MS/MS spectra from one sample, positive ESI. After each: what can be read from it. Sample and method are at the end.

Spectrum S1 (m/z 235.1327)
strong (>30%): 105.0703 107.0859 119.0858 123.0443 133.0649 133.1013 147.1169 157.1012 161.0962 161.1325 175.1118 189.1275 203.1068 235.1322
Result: Level 3: related to the [M+H-2H2O]+ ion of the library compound, COC(=O)C1=CC(O)C23OC1CC2(C)CCC(C(C)C)O3, with -C2H2 (-26.0157 Da). That gives C14H19O3+. The link is tentative. Observed at 518 s.
Peaks: 235.1322 = precursor | 203.1068 = C13H15O2+ | 175.1118 = C12H15O+ | 161.0962 = C11H13O+ | 157.1012 = C12H13+ | 147.1169 = C11H15+ | 133.0649 = C9H9O+ | 123.0443 = C7H7O2+ | 119.0858 = C9H11+ | 107.0859 = C8H11+ | 105.0703 = C8H9+

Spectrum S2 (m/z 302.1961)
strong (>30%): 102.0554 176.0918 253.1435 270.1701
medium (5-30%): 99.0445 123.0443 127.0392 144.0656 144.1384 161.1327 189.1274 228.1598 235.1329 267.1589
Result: Ion formula C15H28NO5+; adduct and structure open. Observed at 518 s.
Peaks: 270.1701 = C14H24NO4+ | 267.1589 = C15H23O4+ | 253.1435 = C14H21O4+ | 235.1329 = C14H19O3+ | 228.1598 = C12H22NO3+ | 189.1274 = C13H17O+ | 176.0918 = C7H14NO4+ | 161.1327 = C12H17+ | 144.1384 = C8H18NO+ | 144.0656 = C6H10NO3+ | 127.0392 = C6H7O3+ | 123.0443 = C7H7O2+ | 102.0554 = C4H8NO2+ | 99.0445 = C5H7O2+

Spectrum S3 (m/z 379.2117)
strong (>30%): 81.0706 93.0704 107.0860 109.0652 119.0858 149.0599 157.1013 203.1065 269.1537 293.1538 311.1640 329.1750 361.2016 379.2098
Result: Not annotated. Observed at 522 s.

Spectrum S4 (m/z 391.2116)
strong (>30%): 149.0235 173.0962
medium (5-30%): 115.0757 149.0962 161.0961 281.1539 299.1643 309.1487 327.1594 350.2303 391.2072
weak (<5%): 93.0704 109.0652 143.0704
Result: C22H31O6+; most likely C22H30O6 as [M+H]+. No structure assigned. Observed at 526 s.
Peaks: 327.1594 = C20H23O4+ | 309.1487 = C20H21O3+ | 299.1643 = C19H23O3+ | 281.1539 = C19H21O2+ | 173.0962 = C12H13O+ | 161.0961 = C11H13O+ | 149.0962 = C10H13O+ | 149.0235 = C8H5O3+ | 143.0704 = C7H11O3+ | 115.0757 = C6H11O2+ | 109.0652 = C7H9O+ | 93.0704 = C7H9+

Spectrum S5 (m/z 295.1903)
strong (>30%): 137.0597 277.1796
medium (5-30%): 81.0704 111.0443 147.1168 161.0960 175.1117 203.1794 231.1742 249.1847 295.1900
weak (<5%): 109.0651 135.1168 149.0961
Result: Ion formula C17H27O4+; adduct and structure open. Observed at 531 s.
Peaks: 295.1900 = precursor | 277.1796 = C17H25O3+ | 249.1847 = C16H25O2+ | 231.1742 = C16H23O+ | 203.1794 = C15H23+ | 175.1117 = C12H15O+ | 161.0960 = C11H13O+ | 149.0961 = C10H13O+ | 147.1168 = C11H15+ | 137.0597 = C8H9O2+ | 135.1168 = C10H15+ | 111.0443 = C6H7O2+ | 109.0651 = C7H9O+ | 81.0704 = C6H9+

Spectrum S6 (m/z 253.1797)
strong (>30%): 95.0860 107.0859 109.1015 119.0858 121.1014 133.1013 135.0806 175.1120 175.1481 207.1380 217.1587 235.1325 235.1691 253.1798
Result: Ion formula C15H25O3+; adduct and structure open. Observed at 532 s.
Peaks: 253.1798 = precursor | 235.1691 = C15H23O2+ | 217.1587 = C15H21O+ | 207.1380 = C13H19O2+ | 175.1481 = C13H19+ | 175.1120 = C12H15O+ | 119.0858 = C9H11+ | 109.1015 = C8H13+ | 107.0859 = C8H11+ | 95.0860 = C7H11+

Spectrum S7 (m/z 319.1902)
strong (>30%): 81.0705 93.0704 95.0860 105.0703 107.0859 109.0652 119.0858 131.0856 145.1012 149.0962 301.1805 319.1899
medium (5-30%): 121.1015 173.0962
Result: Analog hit: FA 18:4+1O | CCC=CCC1C(=O)C=CC1CCCCCCCC(=O)O | [M+H-H2O]+ | delta +43.9898 | +CO2. Ion formula C19H27O4+. Likely change: a carboxyl group added. The scaffold is a hypothesis. Observed at 535 s.
Peaks: 319.1899 = precursor | 301.1805 = C19H25O3+ | 173.0962 = C12H13O+ | 149.0962 = C10H13O+ | 119.0858 = C9H11+ | 109.0652 = C7H9O+ | 107.0859 = C8H11+ | 105.0703 = C8H9+ | 95.0860 = C7H11+ | 93.0704 = C7H9+ | 81.0705 = C6H9+

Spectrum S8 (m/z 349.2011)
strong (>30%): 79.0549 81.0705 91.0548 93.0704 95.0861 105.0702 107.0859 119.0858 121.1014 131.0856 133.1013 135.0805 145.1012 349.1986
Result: No confident match or formula. Observed at 537 s.

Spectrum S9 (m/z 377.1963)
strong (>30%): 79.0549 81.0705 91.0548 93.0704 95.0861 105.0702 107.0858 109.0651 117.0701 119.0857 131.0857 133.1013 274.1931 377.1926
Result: No confident match or formula. Observed at 546 s.

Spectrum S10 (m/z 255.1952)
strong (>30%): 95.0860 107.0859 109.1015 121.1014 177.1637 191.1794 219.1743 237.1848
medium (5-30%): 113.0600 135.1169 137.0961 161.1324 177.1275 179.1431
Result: Ion formula C15H27O3+; adduct and structure open. Observed at 547 s.
Peaks: 237.1848 = C15H25O2+ | 219.1743 = C15H23O+ | 191.1794 = C14H23+ | 179.1431 = C12H19O+ | 177.1637 = C13H21+ | 177.1275 = C12H17O+ | 161.1324 = C12H17+ | 137.0961 = C9H13O+ | 135.1169 = C10H15+ | 113.0600 = C6H9O2+ | 109.1015 = C8H13+ | 107.0859 = C8H11+ | 95.0860 = C7H11+

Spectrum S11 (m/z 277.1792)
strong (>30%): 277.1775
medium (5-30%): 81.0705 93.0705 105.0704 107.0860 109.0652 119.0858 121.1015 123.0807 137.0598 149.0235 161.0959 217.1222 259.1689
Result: Unassigned. Observed at 548 s.

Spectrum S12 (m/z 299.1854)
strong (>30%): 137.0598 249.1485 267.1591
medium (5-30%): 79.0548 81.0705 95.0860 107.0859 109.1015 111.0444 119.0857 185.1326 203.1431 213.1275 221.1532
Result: Ion formula C16H27O5+; adduct and structure open. Observed at 549 s.
Peaks: 267.1591 = C15H23O4+ | 249.1485 = C15H21O3+ | 221.1532 = C14H21O2+ | 213.1275 = C15H17O+ | 203.1431 = C14H19O+ | 185.1326 = C14H17+ | 137.0598 = C8H9O2+ | 119.0857 = C9H11+ | 111.0444 = C6H7O2+ | 109.1015 = C8H13+ | 107.0859 = C8H11+ | 95.0860 = C7H11+ | 81.0705 = C6H9+ | 79.0548 = C6H7+

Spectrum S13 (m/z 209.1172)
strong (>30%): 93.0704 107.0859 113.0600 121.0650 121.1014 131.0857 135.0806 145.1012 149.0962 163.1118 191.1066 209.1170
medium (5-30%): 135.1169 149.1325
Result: Ion formula C12H17O3+; adduct and structure open. Observed at 550 s.
Peaks: 209.1170 = precursor | 191.1066 = C12H15O2+ | 163.1118 = C11H15O+ | 149.0962 = C10H13O+ | 135.1169 = C10H15+ | 121.0650 = C8H9O+ | 113.0600 = C6H9O2+ | 107.0859 = C8H11+ | 93.0704 = C7H9+

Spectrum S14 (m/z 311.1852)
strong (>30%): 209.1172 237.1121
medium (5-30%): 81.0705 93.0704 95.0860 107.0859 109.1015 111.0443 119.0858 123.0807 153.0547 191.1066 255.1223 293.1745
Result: Ion formula probably C17H27O5+. Observed at 552 s.
Peaks: 293.1745 = C17H25O4+ | 255.1223 = C13H19O5+ | 237.1121 = C13H17O4+ | 209.1172 = C12H17O3+ | 191.1066 = C12H15O2+ | 153.0547 = C8H9O3+ | 119.0858 = C9H11+ | 111.0443 = C6H7O2+ | 109.1015 = C8H13+ | 107.0859 = C8H11+ | 95.0860 = C7H11+ | 93.0704 = C7H9+ | 81.0705 = C6H9+

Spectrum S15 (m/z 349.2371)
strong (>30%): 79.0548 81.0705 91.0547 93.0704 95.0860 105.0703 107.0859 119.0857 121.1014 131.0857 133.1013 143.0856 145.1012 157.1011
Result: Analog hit: 7-hydroxy-1,4a-dimethyl-9-oxo-7-propan-2-yl-2,3,4,4b,5,6,10,10a-octahydrophenanthrene-1-carboxylic acid | CC(C)C1(O)C=C2C(=O)CC3C(C)(C(=O)O)CCCC3(C)C2CC1 | [M+H]+ | delta +14.0157 | +CH2. That gives C21H32O4 ([M+H]+). Treat the relationship as a lead only. Observed at 555 s.
Peaks: 157.1011 = C12H13+ | 143.0856 = C11H11+ | 119.0857 = C9H11+ | 107.0859 = C8H11+ | 105.0703 = C8H9+ | 95.0860 = C7H11+ | 93.0704 = C7H9+ | 91.0547 = C7H7+ | 81.0705 = C6H9+ | 79.0548 = C6H7+

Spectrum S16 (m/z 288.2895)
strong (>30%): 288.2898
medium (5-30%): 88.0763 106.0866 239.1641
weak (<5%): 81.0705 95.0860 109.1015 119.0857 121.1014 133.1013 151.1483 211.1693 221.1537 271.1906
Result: Ion formula C17H38NO2+; adduct and structure open. Observed at 555 s.
Candidates for C17H34O2 [M+NH4]+, with the chance of each: FA 17:0, CCCCCCCCCCCCCCCCC(=O)O: 30% | Methyl hexadecanoate, CCCCCCCCCCCCCCCC(=O)OC: 26% | none of these: 44%
Peaks: 288.2898 = precursor | 151.1483 = C11H19+ | 109.1015 = C8H13+ | 106.0866 = C4H12NO2+ | 95.0860 = C7H11+ | 88.0763 = C4H10NO+ | 81.0705 = C6H9+

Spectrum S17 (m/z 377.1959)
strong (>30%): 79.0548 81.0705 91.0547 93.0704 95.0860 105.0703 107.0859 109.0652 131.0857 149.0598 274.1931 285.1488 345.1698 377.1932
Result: Not annotated. Observed at 555 s.

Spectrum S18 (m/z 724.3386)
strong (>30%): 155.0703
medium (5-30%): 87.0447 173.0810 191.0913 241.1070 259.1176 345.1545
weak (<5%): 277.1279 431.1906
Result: C32H54NO17+; most likely C32H50O17 as [M+NH4]+. No structure assigned. Observed at 558 s.
Candidates for C32H50O17 [M+NH4]+, with the chance of each: CC(O)CC(=O)OC(C)CC(=O)OC(C)CC(=O)OC(C)CC(=O)OC(C)CC(=O)OC(C)CC(=O)OC(C)CC(=O)OC(C)CC(=O)O (in silico): 24% | none of these: 76%
Peaks: 345.1545 = C16H25O8+ | 277.1279 = C12H21O7+ | 259.1176 = C12H19O6+ | 241.1070 = C12H17O5+ | 191.0913 = C8H15O5+ | 173.0810 = C8H13O4+ | 155.0703 = C8H11O3+ | 87.0447 = C4H7O2+

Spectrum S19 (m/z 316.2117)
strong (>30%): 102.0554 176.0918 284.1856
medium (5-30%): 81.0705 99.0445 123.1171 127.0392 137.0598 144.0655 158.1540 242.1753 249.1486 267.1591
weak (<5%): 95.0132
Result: C16H30NO5+; most likely C16H29NO5 as [M+H]+. No structure assigned. Observed at 559 s.
Peaks: 284.1856 = C15H26NO4+ | 267.1591 = C15H23O4+ | 249.1486 = C15H21O3+ | 242.1753 = C13H24NO3+ | 176.0918 = C7H14NO4+ | 158.1540 = C9H20NO+ | 144.0655 = C6H10NO3+ | 137.0598 = C8H9O2+ | 127.0392 = C6H7O3+ | 123.1171 = C9H15+ | 102.0554 = C4H8NO2+ | 99.0445 = C5H7O2+ | 95.0132 = C5H3O2+ | 81.0705 = C6H9+

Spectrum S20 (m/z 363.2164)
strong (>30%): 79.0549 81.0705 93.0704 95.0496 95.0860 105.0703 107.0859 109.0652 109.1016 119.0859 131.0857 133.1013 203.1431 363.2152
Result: C21H31O5+; most likely C21H30O5 as [M+H]+. No structure assigned. Observed at 560 s.
Peaks: 363.2152 = precursor | 203.1431 = C14H19O+ | 119.0859 = C9H11+ | 109.1016 = C8H13+ | 109.0652 = C7H9O+ | 107.0859 = C8H11+ | 105.0703 = C8H9+ | 95.0860 = C7H11+ | 95.0496 = C6H7O+ | 93.0704 = C7H9+ | 81.0705 = C6H9+ | 79.0549 = C6H7+

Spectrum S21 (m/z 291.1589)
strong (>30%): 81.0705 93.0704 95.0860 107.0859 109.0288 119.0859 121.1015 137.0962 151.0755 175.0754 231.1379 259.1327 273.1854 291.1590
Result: Ion formula C17H23O4+; adduct and structure open. Observed at 561 s.
Peaks: 291.1590 = precursor | 259.1327 = C16H19O3+ | 231.1379 = C15H19O2+ | 175.0754 = C11H11O2+ | 151.0755 = C9H11O2+ | 137.0962 = C9H13O+ | 119.0859 = C9H11+ | 109.0288 = C6H5O2+ | 107.0859 = C8H11+ | 95.0860 = C7H11+ | 93.0704 = C7H9+ | 81.0705 = C6H9+

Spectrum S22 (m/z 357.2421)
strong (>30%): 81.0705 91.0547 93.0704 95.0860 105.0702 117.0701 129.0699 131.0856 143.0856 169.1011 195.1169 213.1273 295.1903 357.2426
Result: Ion formula C23H33O3+; adduct and structure open. Observed at 568 s.
Peaks: 357.2426 = precursor | 213.1273 = C15H17O+ | 195.1169 = C15H15+ | 169.1011 = C13H13+ | 143.0856 = C11H11+ | 129.0699 = C10H9+ | 117.0701 = C9H9+ | 105.0702 = C8H9+ | 95.0860 = C7H11+ | 93.0704 = C7H9+ | 91.0547 = C7H7+ | 81.0705 = C6H9+

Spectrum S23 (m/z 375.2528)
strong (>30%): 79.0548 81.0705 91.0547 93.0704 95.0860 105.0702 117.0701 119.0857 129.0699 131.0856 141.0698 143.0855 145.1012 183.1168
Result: C23H35O4+; most likely C23H34O4 as [M+H]+. No structure assigned. Observed at 569 s.
Peaks: 183.1168 = C14H15+ | 143.0855 = C11H11+ | 141.0698 = C11H9+ | 129.0699 = C10H9+ | 119.0857 = C9H11+ | 117.0701 = C9H9+ | 105.0702 = C8H9+ | 95.0860 = C7H11+ | 93.0704 = C7H9+ | 91.0547 = C7H7+ | 81.0705 = C6H9+ | 79.0548 = C6H7+

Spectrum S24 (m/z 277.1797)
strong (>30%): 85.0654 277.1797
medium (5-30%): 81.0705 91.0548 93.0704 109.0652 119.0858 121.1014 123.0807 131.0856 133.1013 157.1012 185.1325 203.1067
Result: Ion formula C17H25O3+; adduct and structure open. Observed at 569 s.
Peaks: 277.1797 = precursor | 203.1067 = C13H15O2+ | 185.1325 = C14H17+ | 157.1012 = C12H13+ | 119.0858 = C9H11+ | 109.0652 = C7H9O+ | 93.0704 = C7H9+ | 91.0548 = C7H7+ | 85.0654 = C5H9O+ | 81.0705 = C6H9+

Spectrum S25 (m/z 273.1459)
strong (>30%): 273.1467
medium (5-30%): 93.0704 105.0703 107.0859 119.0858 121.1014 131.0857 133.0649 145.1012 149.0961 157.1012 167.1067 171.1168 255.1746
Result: C15H22NaO3+; most likely C15H22O3 as [M+Na]+. No structure assigned. Observed at 570 s.
Peaks: 273.1467 = precursor | 171.1168 = C13H15+ | 167.1067 = C10H15O2+ | 157.1012 = C12H13+ | 149.0961 = C10H13O+ | 133.0649 = C9H9O+ | 119.0858 = C9H11+ | 107.0859 = C8H11+ | 105.0703 = C8H9+ | 93.0704 = C7H9+

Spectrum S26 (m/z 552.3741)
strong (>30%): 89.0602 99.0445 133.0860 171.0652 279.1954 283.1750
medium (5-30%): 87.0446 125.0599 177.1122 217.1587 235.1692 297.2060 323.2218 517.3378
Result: C27H54NO10+; most likely C27H50O10 as [M+NH4]+. No structure assigned. Observed at 573 s.
Peaks: 517.3378 = C27H49O9+ | 297.2060 = C17H29O4+ | 283.1750 = C12H27O7+ | 279.1954 = C17H27O3+ | 235.1692 = C15H23O2+ | 217.1587 = C15H21O+ | 177.1122 = C8H17O4+ | 171.0652 = C8H11O4+ | 125.0599 = C7H9O2+ | 99.0445 = C5H7O2+ | 89.0602 = C4H9O2+ | 87.0446 = C4H7O2+

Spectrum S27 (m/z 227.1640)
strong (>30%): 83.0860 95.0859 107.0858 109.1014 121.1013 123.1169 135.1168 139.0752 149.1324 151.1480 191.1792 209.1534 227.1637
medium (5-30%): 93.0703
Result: Ion formula C13H23O3+; adduct and structure open. Observed at 579 s.
Peaks: 227.1637 = precursor | 209.1534 = C13H21O2+ | 151.1480 = C11H19+ | 149.1324 = C11H17+ | 139.0752 = C8H11O2+ | 135.1168 = C10H15+ | 123.1169 = C9H15+ | 109.1014 = C8H13+ | 107.0858 = C8H11+ | 95.0859 = C7H11+ | 93.0703 = C7H9+ | 83.0860 = C6H11+

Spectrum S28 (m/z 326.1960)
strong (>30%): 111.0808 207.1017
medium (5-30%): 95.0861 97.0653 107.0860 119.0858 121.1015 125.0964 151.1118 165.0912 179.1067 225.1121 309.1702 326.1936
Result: Ion formula probably C17H28NO5+. Observed at 581 s.
Peaks: 326.1936 = precursor | 309.1702 = C17H25O5+ | 225.1121 = C12H17O4+ | 207.1017 = C12H15O3+ | 179.1067 = C11H15O2+ | 165.0912 = C10H13O2+ | 151.1118 = C10H15O+ | 125.0964 = C8H13O+ | 119.0858 = C9H11+ | 111.0808 = C7H11O+ | 107.0860 = C8H11+ | 97.0653 = C6H9O+ | 95.0861 = C7H11+

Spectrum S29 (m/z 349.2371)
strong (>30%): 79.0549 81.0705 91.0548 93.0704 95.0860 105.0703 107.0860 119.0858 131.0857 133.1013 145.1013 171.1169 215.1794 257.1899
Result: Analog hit: terpestacin | CC1=CCC2(C)C(=O)C(=O)C(=C(C)CO)C2CCC(C)C(O)CCC(C)=CCC1 | [M+H]+ | delta -54.0470 | -C4H6. That gives C21H32O4 ([M+H]+). The formula is firmer than the structure. Observed at 581 s.
Peaks: 171.1169 = C13H15+ | 119.0858 = C9H11+ | 107.0860 = C8H11+ | 105.0703 = C8H9+ | 95.0860 = C7H11+ | 93.0704 = C7H9+ | 91.0548 = C7H7+ | 81.0705 = C6H9+ | 79.0549 = C6H7+

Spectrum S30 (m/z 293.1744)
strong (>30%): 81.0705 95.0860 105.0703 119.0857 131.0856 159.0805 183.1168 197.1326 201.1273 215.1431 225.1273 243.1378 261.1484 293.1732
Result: Not annotated. Observed at 584 s.

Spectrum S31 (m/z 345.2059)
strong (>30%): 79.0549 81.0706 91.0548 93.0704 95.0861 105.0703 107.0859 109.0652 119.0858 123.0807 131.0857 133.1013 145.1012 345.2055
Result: Ion formula C21H29O4+; adduct and structure open. Observed at 586 s.
Peaks: 345.2055 = precursor | 119.0858 = C9H11+ | 109.0652 = C7H9O+ | 107.0859 = C8H11+ | 105.0703 = C8H9+ | 95.0861 = C7H11+ | 93.0704 = C7H9+ | 91.0548 = C7H7+ | 81.0706 = C6H9+ | 79.0549 = C6H7+

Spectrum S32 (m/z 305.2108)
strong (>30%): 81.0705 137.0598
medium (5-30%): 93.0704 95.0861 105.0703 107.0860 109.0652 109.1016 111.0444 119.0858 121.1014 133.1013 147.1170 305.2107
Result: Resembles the [M+H-H2O]+ spectrum of FA 18:4;O (m/z 275.2006); the precursor differs by +CH2O. Ion formula C19H29O3+. Treat the relationship as a lead only. Observed at 588 s.
Peaks: 305.2107 = precursor | 147.1170 = C11H15+ | 137.0598 = C8H9O2+ | 119.0858 = C9H11+ | 109.1016 = C8H13+ | 109.0652 = C7H9O+ | 107.0860 = C8H11+ | 105.0703 = C8H9+ | 95.0861 = C7H11+ | 93.0704 = C7H9+ | 81.0705 = C6H9+

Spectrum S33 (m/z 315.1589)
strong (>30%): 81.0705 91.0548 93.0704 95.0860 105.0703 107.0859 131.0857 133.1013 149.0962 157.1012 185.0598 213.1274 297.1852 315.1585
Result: Ion formula C19H23O4+; adduct and structure open. Observed at 592 s.
Peaks: 315.1585 = precursor | 213.1274 = C15H17O+ | 185.0598 = C12H9O2+ | 157.1012 = C12H13+ | 149.0962 = C10H13O+ | 107.0859 = C8H11+ | 105.0703 = C8H9+ | 95.0860 = C7H11+ | 93.0704 = C7H9+ | 91.0548 = C7H7+ | 81.0705 = C6H9+

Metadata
Source given for the study: environmental samples
Instrument: Q Exactive
Material: seawater dissolved organic matter
Method: DDA acquisition, positive mode
Title: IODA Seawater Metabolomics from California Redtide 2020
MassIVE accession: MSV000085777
